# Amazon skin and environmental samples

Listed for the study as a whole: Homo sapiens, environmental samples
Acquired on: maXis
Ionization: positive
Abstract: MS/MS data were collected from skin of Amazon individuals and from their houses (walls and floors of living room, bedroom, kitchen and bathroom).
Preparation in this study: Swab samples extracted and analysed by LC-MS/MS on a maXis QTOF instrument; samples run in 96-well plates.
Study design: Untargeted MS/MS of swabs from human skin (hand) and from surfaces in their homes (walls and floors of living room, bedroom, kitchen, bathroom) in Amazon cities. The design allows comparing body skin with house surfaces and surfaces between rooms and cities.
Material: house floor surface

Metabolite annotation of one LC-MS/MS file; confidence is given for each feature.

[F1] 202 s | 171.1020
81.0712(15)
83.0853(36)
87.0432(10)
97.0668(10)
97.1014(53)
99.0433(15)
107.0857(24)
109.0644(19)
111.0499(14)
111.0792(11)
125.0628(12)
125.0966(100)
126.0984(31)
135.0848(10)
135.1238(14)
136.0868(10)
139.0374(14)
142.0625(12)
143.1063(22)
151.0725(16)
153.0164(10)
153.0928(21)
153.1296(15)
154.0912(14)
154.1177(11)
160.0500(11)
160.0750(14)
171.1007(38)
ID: The ion is C9H15O3+.
Peak formulas, by exact mass: 171.1007 C9H15O3+ precursor; 143.1063 C8H15O2+; 125.0966 C8H13O+; 109.0644 C7H9O+; 107.0857 C8H11+; 99.0433 C5H7O2+; 97.1014 C7H13+; 87.0432 C4H7O2+; 83.0853 C6H11+

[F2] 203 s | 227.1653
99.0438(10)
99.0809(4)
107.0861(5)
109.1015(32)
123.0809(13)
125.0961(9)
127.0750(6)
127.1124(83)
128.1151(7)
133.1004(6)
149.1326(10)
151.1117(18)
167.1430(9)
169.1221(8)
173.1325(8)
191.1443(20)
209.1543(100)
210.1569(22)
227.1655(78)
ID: The ion is C13H23O3+.
Peak formulas, by exact mass: 227.1655 C13H23O3+ precursor; 209.1543 C13H21O2+; 173.1325 C13H17+; 169.1221 C10H17O2+; 167.1430 C11H19O+; 151.1117 C10H15O+; 149.1326 C11H17+; 133.1004 C10H13+; 127.1124 C8H15O+; 127.0750 C7H11O2+; 125.0961 C8H13O+; 123.0809 C8H11O+; 109.1015 C8H13+; 107.0861 C8H11+; 99.0809 C6H11O+; 99.0438 C5H7O2+

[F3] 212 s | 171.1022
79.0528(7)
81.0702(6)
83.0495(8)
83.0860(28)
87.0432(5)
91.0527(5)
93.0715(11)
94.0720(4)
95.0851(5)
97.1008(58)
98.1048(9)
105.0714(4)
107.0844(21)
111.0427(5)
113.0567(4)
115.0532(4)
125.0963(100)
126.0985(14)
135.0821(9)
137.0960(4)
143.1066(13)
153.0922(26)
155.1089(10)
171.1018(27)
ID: The ion is C9H15O3+.
Peak formulas, by exact mass: 171.1018 C9H15O3+ precursor; 143.1066 C8H15O2+; 125.0963 C8H13O+; 97.1008 C7H13+; 95.0851 C7H11+; 87.0432 C4H7O2+; 83.0860 C6H11+; 83.0495 C5H7O+; 81.0702 C6H9+
Structure candidates for C9H14O3 [M+H]+, most likely first: 3-butyl-3-methyloxolane-2,5-dione, CCCCC1(C)CC(=O)OC1=O 0.06; 4-butyloxane-2,6-dione, CCCCC1CC(=O)OC(=O)C1 0.04; not listed 0.90

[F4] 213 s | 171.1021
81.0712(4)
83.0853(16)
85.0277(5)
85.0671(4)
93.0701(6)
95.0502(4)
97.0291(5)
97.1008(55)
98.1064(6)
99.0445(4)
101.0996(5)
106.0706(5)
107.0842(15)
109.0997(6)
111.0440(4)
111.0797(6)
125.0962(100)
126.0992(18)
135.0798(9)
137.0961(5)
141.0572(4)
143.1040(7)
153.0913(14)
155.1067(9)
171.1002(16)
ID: The ion is C9H15O3+.
Peak formulas, by exact mass: 171.1002 C9H15O3+ precursor; 153.0913 C9H13O2+; 135.0798 C9H11O+; 125.0962 C8H13O+; 111.0797 C7H11O+; 111.0440 C6H7O2+; 99.0445 C5H7O2+; 97.1008 C7H13+; 97.0291 C5H5O2+; 95.0502 C6H7O+; 93.0701 C7H9+; 85.0277 C4H5O2+; 83.0853 C6H11+

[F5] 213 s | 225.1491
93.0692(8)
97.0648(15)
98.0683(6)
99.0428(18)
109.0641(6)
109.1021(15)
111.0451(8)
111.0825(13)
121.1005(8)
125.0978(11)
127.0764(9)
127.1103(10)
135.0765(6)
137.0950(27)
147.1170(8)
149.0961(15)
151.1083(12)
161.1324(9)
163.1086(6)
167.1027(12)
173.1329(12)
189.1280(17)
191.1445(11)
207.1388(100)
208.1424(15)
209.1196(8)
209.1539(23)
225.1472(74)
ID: Likely formula C13H20O3 ([M+H]+, ion C13H21O3+).
Peak formulas, by exact mass: 225.1472 C13H21O3+ precursor; 207.1388 C13H19O2+; 189.1280 C13H17O+; 161.1324 C12H17+; 149.0961 C10H13O+; 147.1170 C11H15+; 121.1005 C9H13+; 111.0451 C6H7O2+; 109.1021 C8H13+; 109.0641 C7H9O+; 97.0648 C6H9O+; 93.0692 C7H9+

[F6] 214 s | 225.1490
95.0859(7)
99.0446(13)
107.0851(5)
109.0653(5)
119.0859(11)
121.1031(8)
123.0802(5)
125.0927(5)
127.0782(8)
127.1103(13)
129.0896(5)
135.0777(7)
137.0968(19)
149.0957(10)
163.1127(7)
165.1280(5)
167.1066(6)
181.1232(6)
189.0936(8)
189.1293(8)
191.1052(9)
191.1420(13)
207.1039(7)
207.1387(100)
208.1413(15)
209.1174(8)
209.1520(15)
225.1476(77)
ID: Likely formula C13H20O3 ([M+H]+, ion C13H21O3+).
Peak formulas, by exact mass: 225.1476 C13H21O3+ precursor; 209.1174 C12H17O3+; 207.1387 C13H19O2+; 181.1232 C11H17O2+; 167.1066 C10H15O2+; 165.1280 C11H17O+; 163.1127 C11H15O+; 149.0957 C10H13O+; 137.0968 C9H13O+; 123.0802 C8H11O+; 119.0859 C9H11+; 109.0653 C7H9O+; 107.0851 C8H11+; 99.0446 C5H7O2+; 95.0859 C7H11+

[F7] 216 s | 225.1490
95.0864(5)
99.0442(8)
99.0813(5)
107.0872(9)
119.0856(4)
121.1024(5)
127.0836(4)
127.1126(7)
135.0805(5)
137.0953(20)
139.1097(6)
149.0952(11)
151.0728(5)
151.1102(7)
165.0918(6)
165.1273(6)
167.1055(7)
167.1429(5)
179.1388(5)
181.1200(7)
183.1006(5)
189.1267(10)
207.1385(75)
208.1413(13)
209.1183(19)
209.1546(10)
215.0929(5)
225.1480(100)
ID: The ion is C13H21O3+.
Peak formulas, by exact mass: 225.1480 C13H21O3+ precursor; 209.1183 C12H17O3+; 207.1385 C13H19O2+; 189.1267 C13H17O+; 183.1006 C10H15O3+; 167.1429 C11H19O+; 165.1273 C11H17O+; 165.0918 C10H13O2+; 149.0952 C10H13O+; 137.0953 C9H13O+; 135.0805 C9H11O+; 127.1126 C8H15O+; 119.0856 C9H11+; 99.0813 C6H11O+; 99.0442 C5H7O2+; 95.0864 C7H11+

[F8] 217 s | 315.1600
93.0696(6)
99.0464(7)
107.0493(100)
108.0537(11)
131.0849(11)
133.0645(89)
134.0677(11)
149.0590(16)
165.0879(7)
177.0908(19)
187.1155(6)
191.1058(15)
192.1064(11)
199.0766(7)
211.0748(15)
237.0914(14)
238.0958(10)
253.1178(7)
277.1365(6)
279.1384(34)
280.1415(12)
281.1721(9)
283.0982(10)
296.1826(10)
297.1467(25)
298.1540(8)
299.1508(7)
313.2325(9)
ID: The ion is C19H23O4+.
Peak formulas, by exact mass: 297.1467 C19H21O3+; 279.1384 C19H19O2+; 237.0914 C16H13O2+; 211.0748 C14H11O2+; 199.0766 C13H11O2+; 191.1058 C12H15O2+; 177.0908 C11H13O2+; 149.0590 C9H9O2+; 133.0645 C9H9O+; 131.0849 C10H11+; 107.0493 C7H7O+; 93.0696 C7H9+

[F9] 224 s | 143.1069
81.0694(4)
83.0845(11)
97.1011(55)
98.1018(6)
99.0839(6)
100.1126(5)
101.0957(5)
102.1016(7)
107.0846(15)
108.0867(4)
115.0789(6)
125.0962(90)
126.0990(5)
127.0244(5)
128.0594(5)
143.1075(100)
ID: Likely formula C8H14O2 ([M+H]+, ion C8H15O2+). Likely class: Lactones.
Peak formulas, by exact mass: 143.1075 C8H15O2+ precursor; 125.0962 C8H13O+; 107.0846 C8H11+; 101.0957 C6H13O+; 97.1011 C7H13+; 83.0845 C6H11+; 81.0694 C6H9+
Structure candidates for C8H14O2 [M+H]+, most likely first: CCCC1CCCC(=O)O1 0.21; gamma-Octanolactone, CCCCC1CCC(=O)O1 0.12; not listed 0.67

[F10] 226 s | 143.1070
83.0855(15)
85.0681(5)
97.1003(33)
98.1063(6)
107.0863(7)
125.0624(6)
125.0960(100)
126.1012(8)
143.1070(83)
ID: Likely formula C8H14O2 ([M+H]+, ion C8H15O2+). Likely class: Lactones.
Peak formulas, by exact mass: 143.1070 C8H15O2+ precursor; 125.0960 C8H13O+; 107.0863 C8H11+; 97.1003 C7H13+; 83.0855 C6H11+
Structure candidates for C8H14O2 [M+H]+, most likely first: CCCC1CCCC(=O)O1 0.21; gamma-Octanolactone, CCCCC1CCC(=O)O1 0.12; not listed 0.67

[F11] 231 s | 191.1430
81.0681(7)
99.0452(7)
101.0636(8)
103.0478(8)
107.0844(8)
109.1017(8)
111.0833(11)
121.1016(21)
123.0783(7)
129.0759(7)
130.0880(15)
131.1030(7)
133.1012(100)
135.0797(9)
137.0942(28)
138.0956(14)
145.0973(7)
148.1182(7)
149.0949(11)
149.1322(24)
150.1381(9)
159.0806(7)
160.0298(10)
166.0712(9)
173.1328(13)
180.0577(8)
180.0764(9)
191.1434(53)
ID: The ion is C13H19O+.
Peak formulas, by exact mass: 191.1434 C13H19O+ precursor; 173.1328 C13H17+; 149.1322 C11H17+; 135.0797 C9H11O+; 133.1012 C10H13+; 121.1016 C9H13+; 109.1017 C8H13+
Structure candidates for C13H18O [M+H]+, most likely first: 4-[(4R)-4-prop-1-en-2-ylcyclohexen-1-yl]but-3-en-2-one, C=C(C)C1CC=C(C=CC(C)=O)CC1 0.13; Megastigmatrienone, C=CC=CC1C(C)=CC(=O)CC1(C)C 0.12; C=CC=CCC1=C(C)C(CC)CC1=O 0.05; not listed 0.70

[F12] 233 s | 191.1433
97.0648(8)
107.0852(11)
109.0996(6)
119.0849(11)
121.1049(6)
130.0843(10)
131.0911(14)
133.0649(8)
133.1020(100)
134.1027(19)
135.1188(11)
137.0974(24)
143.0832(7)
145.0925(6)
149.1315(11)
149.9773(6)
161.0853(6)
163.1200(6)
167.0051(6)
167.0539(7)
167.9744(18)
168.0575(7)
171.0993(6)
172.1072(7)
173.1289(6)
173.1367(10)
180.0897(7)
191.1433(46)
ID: The ion is C13H19O+.
Peak formulas, by exact mass: 191.1433 C13H19O+ precursor; 149.1315 C11H17+; 133.1020 C10H13+; 133.0649 C9H9O+; 119.0849 C9H11+; 107.0852 C8H11+; 97.0648 C6H9O+
Structure candidates for C13H18O [M+H]+, most likely first: 4-[(4R)-4-prop-1-en-2-ylcyclohexen-1-yl]but-3-en-2-one, C=C(C)C1CC=C(C=CC(C)=O)CC1 0.07; 4-(2,4,4-trimethylcyclohexa-1,5-dien-1-yl)but-3-en-2-one, CC(=O)C=CC1=C(C)CC(C)(C)C=C1 0.07; 4-(2,6,6-trimethylcyclohexa-2,4-dien-1-yl)but-3-en-2-one, CC(=O)C=CC1C(C)=CC=CC1(C)C 0.04; not listed 0.82
